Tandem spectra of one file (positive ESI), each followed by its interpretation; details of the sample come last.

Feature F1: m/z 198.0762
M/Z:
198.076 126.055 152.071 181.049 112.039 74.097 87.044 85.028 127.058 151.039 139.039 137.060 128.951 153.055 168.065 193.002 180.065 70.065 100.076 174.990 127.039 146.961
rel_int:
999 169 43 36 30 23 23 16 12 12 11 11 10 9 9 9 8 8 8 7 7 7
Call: Ion formula C9H12NO4+; adduct and structure open. Observed at 0.4 min.
Peak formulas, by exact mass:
  70.065 = C4H8N+
  85.028 = C4H5O2+
  87.044 = C4H7O2+
  100.076 = C5H10NO+ (C4H2O3 lost)
  112.039 = C5H6NO2+ (C4H6O2 lost)
  126.055 = C6H8NO2+ (C3H4O2 lost)
  127.039 = C6H7O3+ (C3H5NO lost)
  137.060 = C8H9O2+ (CH3NO2 lost)
  139.039 = C7H7O3+ (C2H5NO lost)
  151.039 = C8H7O3+ (CH5NO lost)
  152.071 = C8H10NO2+ (CH2O2 lost)
  153.055 = C8H9O3+ (CH3NO lost)
  168.065 = C8H10NO3+ (CH2O lost)
  180.065 = C9H10NO3+ (H2O lost)
  181.049 = C9H9O4+ (NH3 lost)
  198.076 = precursor

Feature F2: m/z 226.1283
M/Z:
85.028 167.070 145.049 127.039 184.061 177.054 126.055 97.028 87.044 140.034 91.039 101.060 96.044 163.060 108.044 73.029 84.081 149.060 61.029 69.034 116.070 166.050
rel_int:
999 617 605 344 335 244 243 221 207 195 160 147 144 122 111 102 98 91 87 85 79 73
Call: Ion formula C8H20NO6+; adduct and structure open. Observed at 0.3 min.
Peak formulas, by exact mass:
  61.029 = C2H5O2+
  69.034 = C4H5O+
  73.029 = C3H5O2+
  85.028 = C4H5O2+
  87.044 = C4H7O2+
  91.039 = C3H7O3+
  97.028 = C5H5O2+
  101.060 = C5H9O2+
  127.039 = C6H7O3+ (C2H13NO3 lost)
  145.049 = C6H9O4+ (C2H11NO2 lost)
  163.060 = C6H11O5+ (C2H9NO lost)

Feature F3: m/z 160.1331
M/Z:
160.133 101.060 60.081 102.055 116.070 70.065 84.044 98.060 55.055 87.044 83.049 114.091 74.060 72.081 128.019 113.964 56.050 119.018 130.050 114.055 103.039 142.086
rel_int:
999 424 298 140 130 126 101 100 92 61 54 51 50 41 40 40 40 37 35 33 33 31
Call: Ion formula C8H18NO2+; adduct and structure open. Observed at 0.3 min.
Peak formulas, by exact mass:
  55.055 = C4H7+
  56.050 = C3H6N+
  60.081 = C3H10N+
  70.065 = C4H8N+ (C4H10O2 lost)
  72.081 = C4H10N+ (C4H8O2 lost)
  74.060 = C3H8NO+ (C5H10O lost)
  83.049 = C5H7O+ (C3H11NO lost)
  84.044 = C4H6NO+ (C4H12O lost)
  87.044 = C4H7O2+ (C4H11N lost)
  98.060 = C5H8NO+ (C3H10O lost)
  101.060 = C5H9O2+ (C3H9N lost)
  102.055 = C4H8NO2+ (C4H10 lost)
  114.091 = C6H12NO+ (C2H6O lost)
  116.070 = C5H10NO2+ (C3H8 lost)
  160.133 = precursor

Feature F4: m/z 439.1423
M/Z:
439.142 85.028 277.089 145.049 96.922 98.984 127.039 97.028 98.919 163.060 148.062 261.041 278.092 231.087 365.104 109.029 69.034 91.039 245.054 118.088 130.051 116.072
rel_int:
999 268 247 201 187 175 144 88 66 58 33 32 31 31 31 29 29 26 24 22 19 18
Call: Likely formula C15H28O13 ([M+Na]+, ion C15H28NaO13+). Observed at 0.3 min.
Peak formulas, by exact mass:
  69.034 = C4H5O+
  85.028 = C4H5O2+
  91.039 = C3H7O3+
  97.028 = C5H5O2+
  109.029 = C6H5O2+
  127.039 = C6H7O3+
  145.049 = C6H9O4+
  163.060 = C6H11O5+
  231.087 = C10H15O6+
  277.089 = C9H18NaO8+
  365.104 = C12H22NaO11+ (C3H6O2 lost)
  439.142 = precursor

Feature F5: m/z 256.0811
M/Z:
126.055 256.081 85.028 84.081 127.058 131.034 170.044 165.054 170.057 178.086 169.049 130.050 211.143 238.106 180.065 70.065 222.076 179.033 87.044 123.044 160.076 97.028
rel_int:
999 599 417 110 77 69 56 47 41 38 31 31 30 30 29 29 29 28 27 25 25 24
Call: Ion formula C11H14NO6+; adduct and structure open. Class: Carboxylic acids and derivatives. Observed at 0.4 min.
Peak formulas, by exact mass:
  84.081 = C5H10N+
  85.028 = C4H5O2+
  126.055 = C6H8NO2+
  131.034 = C5H7O4+
  165.054 = C9H9O3+ (C2H5NO3 lost)
  170.044 = C7H8NO4+ (C4H6O2 lost)
  256.081 = precursor

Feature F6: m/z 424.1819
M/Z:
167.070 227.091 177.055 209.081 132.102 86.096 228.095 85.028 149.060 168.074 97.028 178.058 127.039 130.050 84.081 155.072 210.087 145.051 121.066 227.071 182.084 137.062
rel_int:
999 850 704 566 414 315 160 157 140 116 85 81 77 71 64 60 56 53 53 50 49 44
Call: Ion formula C17H30NO11+; adduct and structure open. Observed at 0.4 min.
Peak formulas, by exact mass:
  85.028 = C4H5O2+
  97.028 = C5H5O2+
  121.066 = C8H9O+
  127.039 = C6H7O3+
  149.060 = C9H9O2+
  167.070 = C9H11O3+
  177.055 = C10H9O3+
  209.081 = C11H13O4+
  227.071 = C14H11O3+
  227.091 = C11H15O5+

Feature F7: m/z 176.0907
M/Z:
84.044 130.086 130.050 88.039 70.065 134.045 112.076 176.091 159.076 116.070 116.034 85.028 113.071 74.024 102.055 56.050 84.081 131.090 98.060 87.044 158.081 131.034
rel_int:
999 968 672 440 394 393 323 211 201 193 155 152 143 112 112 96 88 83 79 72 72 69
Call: Likely formula C7H13NO4 ([M+H]+, ion C7H14NO4+). Class: Carboxylic acids and derivatives. Observed at 0.3 min.
Structure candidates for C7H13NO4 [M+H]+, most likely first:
  Poly(gamma-ethyl L-glutamate), CCOC(=O)CCC(N)C(=O)O 16%
  not listed 84%
Peak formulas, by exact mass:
  56.050 = C3H6N+
  70.065 = C4H8N+
  74.024 = C2H4NO2+
  84.044 = C4H6NO+ (C3H8O3 lost)
  84.081 = C5H10N+ (C2H4O4 lost)
  85.028 = C4H5O2+ (C3H9NO2 lost)
  87.044 = C4H7O2+ (C3H7NO2 lost)
  88.039 = C3H6NO2+ (C4H8O2 lost)
  98.060 = C5H8NO+ (C2H6O3 lost)
  102.055 = C4H8NO2+ (C3H6O2 lost)
  112.076 = C6H10NO+ (CH2O2 + H2O lost)
  116.034 = C4H6NO3+ (C3H8O lost)
  116.070 = C5H10NO2+ (C2H4O2 lost)
  130.050 = C5H8NO3+ (C2H6O lost)
  130.086 = C6H12NO2+ (CH2O2 lost)
  131.034 = C5H7O4+ (C2H7N lost)
  134.045 = C4H8NO4+ (C3H6 lost)
  158.081 = C7H12NO3+ (H2O lost)
  176.091 = precursor

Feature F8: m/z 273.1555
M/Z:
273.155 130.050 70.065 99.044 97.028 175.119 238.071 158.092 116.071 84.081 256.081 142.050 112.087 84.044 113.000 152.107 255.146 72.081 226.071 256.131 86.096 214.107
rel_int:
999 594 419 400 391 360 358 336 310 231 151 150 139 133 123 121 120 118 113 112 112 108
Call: Likely formula C11H20N4O4 ([M+H]+, ion C11H21N4O4+). Class: Carboxylic acids and derivatives. Observed at 0.4 min.
Peak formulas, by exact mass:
  70.065 = C4H8N+
  72.081 = C4H10N+
  84.044 = C4H6NO+
  84.081 = C5H10N+
  86.096 = C5H12N+
  97.028 = C5H5O2+
  99.044 = C5H7O2+
  112.087 = C5H10N3+
  116.071 = C5H10NO2+
  130.050 = C5H8NO3+
  142.050 = C6H8NO3+
  152.107 = C9H14NO+
  158.092 = C6H12N3O2+
  175.119 = C6H15N4O2+ (C5H6O2 lost)
  214.107 = C10H16NO4+ (CH5N3 lost)
  255.146 = C11H19N4O3+ (H2O lost)
  273.155 = precursor

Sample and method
Sample origin: Homo sapiens
Instrument: Q Exactive
Preparation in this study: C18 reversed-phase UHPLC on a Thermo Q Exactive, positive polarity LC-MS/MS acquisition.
Material: feces
Method: C18 RP-UHPLC, positive mode, Q Exactive
Title: ONR HumanStudy
